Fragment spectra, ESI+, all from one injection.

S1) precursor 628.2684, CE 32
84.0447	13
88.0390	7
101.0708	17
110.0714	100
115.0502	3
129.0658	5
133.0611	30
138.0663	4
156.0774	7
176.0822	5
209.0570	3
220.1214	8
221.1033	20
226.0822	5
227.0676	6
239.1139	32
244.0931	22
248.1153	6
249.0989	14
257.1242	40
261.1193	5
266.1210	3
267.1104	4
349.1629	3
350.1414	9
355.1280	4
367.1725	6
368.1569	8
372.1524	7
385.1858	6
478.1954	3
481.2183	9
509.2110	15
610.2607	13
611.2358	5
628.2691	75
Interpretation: Likely formula C24H37N9O11 ([M+H]+, ion C24H38N9O11+). Retention 47 s.
Candidates for C24H37N9O11 [M+H]+, with the chance of each: CC(O)C(NC(=O)C(Cc1cnc[nH]1)NC(=O)C(CCC(N)=O)NC(=O)C(CCC(N)=O)NC(=O)C(N)CC(=O)O)C(=O)O (in silico), p=0.20; not listed, p=0.80

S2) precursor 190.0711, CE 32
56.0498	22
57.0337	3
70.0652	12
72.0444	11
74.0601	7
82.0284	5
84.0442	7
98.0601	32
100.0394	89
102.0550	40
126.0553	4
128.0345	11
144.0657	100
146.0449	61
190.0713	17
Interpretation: Likely formula C7H11NO5 ([M+H]+, ion C7H12NO5+). Likely class: Carboxylic acids and derivatives. Retention 48 s.

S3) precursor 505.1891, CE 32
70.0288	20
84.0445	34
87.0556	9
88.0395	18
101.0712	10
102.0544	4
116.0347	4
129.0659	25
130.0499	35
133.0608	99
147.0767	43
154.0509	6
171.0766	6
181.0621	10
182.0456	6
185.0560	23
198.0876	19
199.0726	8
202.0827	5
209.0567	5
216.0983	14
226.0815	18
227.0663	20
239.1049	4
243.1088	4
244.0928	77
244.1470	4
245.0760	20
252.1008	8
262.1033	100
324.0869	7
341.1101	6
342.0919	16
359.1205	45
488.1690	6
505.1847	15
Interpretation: Likely formula C18H28N6O11 ([M+H]+, ion C18H29N6O11+). Retention 48 s.

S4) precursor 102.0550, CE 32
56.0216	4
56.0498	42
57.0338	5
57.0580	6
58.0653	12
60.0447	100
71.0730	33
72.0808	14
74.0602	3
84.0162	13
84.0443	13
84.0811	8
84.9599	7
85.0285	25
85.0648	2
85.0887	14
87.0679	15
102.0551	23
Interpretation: Composition C4H8NO2+; not identified further. Possibly formed in the source. Retention 49 s.

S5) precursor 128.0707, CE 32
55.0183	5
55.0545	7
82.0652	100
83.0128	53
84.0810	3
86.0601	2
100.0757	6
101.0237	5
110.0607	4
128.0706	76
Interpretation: Composition C6H10NO2+; not identified further. Retention 49 s.
Candidates, with the chance of each: O=C(O)C1=NCCCC1 as [M+H]+, p=0.15; Isoguvacine, O=C(O)C1=CCNCC1 as [M+H]+, p=0.07; O=C(O)C1CCC(O)CN1 as [M+H-H2O]+, p=0.04; 4-Methylene-proline, C=C1CNC(C(=O)O)C1 as [M+H]+, p=0.04; not listed, p=0.70

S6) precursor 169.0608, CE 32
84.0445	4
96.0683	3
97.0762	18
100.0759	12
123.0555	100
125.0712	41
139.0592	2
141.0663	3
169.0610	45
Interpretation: Composition C7H9N2O3+; not identified further. Likely class: Azoles. Retention 49 s.

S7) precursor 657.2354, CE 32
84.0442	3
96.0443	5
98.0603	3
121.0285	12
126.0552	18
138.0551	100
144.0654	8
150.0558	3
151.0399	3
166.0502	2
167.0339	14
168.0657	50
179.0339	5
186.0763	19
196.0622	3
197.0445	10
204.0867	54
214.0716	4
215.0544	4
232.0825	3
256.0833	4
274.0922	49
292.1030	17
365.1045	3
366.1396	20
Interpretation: Neutral formula C25H42N2O19 ([M+H-H2O]+); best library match 3'-SLN, SMILES CC(=O)NC1C(O)OC(CO)C(OC2OC(CO)C(O)C(OC3(C(=O)O)CC(O)C(NC(C)=O)C(C(O)C(O)CO)O3)C2O)C1O. The spectrum does not separate it from 6'-SLN (CC(=O)NC1C(O)OC(CO)C(OC2OC(COC3(C(=O)O)CC(O)C(NC(C)=O)C(C(O)C(O)CO)O3)C(O)C(O)C2O)C1O). Retention 49 s.

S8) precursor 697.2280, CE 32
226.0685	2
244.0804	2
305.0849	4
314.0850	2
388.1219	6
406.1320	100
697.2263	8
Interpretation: 6'-SLN, CC(=O)NC1C(O)OC(CO)C(OC2OC(COC3(C(=O)O)CC(O)C(NC(C)=O)C(C(O)C(O)CO)O3)C(O)C(O)C2O)C1O or a close isomer (C25H42N2O19, [M+Na]+). Retention 49 s.
Candidates for C25H42N2O19 [M+Na]+, with the chance of each: CC(=O)NC1C(O)OC(COC2(C(=O)O)CC(O)C(NC(C)=O)C(C(O)C(O)CO)O2)C(OC2OC(CO)C(O)C(O)C2O)C1O, p=0.07; 3'-SLN, CC(=O)NC1C(O)OC(CO)C(OC2OC(CO)C(O)C(OC3(C(=O)O)CC(O)C(NC(C)=O)C(C(O)C(O)CO)O3)C2O)C1O, p=0.07; CC(=O)NC1C(O)OC(CO)C(OC2OC(CO)C(OC3(C(=O)O)CC(O)C(NC(C)=O)C(C(O)C(O)CO)O3)C(O)C2O)C1O, p=0.07; 6'-SLN, CC(=O)NC1C(O)OC(CO)C(OC2OC(COC3(C(=O)O)CC(O)C(NC(C)=O)C(C(O)C(O)CO)O3)C(O)C(O)C2O)C1O, p=0.06; Adgggg, CC(=O)NC1C(O)CC(OC2C(O)C(CO)OC(OC3C(O)C(CO)OC(O)C3NC(C)=O)C2O)(C(=O)O)OC1C(O)C(O)CO, p=0.04; not listed, p=0.69

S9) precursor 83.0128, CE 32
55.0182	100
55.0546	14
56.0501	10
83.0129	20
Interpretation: Composition C4H3O2+; not identified further. Retention 50 s.

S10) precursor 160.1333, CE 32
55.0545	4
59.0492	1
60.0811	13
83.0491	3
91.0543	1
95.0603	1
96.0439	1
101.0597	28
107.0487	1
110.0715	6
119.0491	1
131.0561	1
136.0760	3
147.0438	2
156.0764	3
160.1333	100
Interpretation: Composition C8H18NO2+; not identified further. Retention 51 s.

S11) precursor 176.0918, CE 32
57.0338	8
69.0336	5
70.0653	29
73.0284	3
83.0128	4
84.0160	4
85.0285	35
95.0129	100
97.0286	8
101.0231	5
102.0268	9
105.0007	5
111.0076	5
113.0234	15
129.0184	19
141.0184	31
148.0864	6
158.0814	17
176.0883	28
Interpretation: Composition C7H14NO4+; not identified further. Retention 52 s.

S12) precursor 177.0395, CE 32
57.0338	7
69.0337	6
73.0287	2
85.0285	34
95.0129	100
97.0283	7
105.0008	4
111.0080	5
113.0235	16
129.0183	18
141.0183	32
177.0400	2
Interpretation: [M+H]+ of Ascorbic acid (C6H8O6); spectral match. O=C1OC(C(O)CO)C(O)=C1O Could also be OCC(O)c1oc(O)c(O)c1O. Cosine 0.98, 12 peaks. Retention 52 s.

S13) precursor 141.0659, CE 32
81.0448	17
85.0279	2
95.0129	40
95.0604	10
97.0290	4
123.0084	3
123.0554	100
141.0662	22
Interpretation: Composition C6H9N2O2+; not identified further. Retention 52 s.

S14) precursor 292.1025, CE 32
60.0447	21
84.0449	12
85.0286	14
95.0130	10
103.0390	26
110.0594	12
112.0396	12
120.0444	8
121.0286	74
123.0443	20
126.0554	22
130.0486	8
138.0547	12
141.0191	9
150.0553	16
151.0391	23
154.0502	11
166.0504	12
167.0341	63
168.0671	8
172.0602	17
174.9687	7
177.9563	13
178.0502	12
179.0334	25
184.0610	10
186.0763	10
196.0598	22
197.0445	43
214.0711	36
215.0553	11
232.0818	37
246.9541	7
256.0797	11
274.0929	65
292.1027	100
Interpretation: Composition C11H18NO8+; not identified further. Retention 52 s.

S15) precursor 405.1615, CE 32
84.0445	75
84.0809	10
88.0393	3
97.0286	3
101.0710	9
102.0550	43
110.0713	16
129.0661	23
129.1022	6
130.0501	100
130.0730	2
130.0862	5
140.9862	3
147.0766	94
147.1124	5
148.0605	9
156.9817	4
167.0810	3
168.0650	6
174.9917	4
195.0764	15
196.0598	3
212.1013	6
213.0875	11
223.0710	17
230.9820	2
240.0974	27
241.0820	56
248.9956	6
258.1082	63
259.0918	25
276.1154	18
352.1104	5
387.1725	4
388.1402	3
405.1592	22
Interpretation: Likely formula C15H24N4O9 ([M+H]+, ion C15H25N4O9+). Retention 52 s.

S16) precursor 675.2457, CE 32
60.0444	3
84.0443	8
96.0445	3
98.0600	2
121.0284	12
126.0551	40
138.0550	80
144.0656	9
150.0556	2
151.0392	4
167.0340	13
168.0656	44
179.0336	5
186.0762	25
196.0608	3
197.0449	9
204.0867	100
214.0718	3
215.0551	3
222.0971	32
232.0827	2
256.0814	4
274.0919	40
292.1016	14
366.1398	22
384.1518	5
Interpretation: 3'-SLN, C25H42N2O19, [M+H]+, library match (level 2). SMILES CC(=O)NC1C(O)OC(CO)C(OC2OC(CO)C(O)C(OC3(C(=O)O)CC(O)C(NC(C)=O)C(C(O)C(O)CO)O3)C2O)C1O Could also be 6'-SLN (CC(=O)NC1C(O)OC(CO)C(OC2OC(COC3(C(=O)O)CC(O)C(NC(C)=O)C(C(O)C(O)CO)O3)C(O)C(O)C2O)C1O). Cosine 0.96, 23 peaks. Retention 53 s.

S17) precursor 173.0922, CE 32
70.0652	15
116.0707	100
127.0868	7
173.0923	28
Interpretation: Glycyl-L-proline, NCC(=O)N1CCCC1C(=O)O or a close isomer (C7H12N2O3, [M+H]+). Retention 53 s.
Candidates for C7H12N2O3 [M+H]+, with the chance of each: Glycyl-L-proline, NCC(=O)N1CCCC1C(=O)O, p=0.90; not listed, p=0.10

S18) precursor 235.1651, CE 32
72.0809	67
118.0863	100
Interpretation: Composition C10H23N2O4+; not identified further. Retention 55 s.

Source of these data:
Instrument: Thermo Q Exactive HF-X Orbitrap
Run type: pooled QC
Sample: material: Seminal plasma; chromatography: Reversed phase; Acquity UPLC HSS T3 C18 (100 x 2.1mm, 1.8um)
Project: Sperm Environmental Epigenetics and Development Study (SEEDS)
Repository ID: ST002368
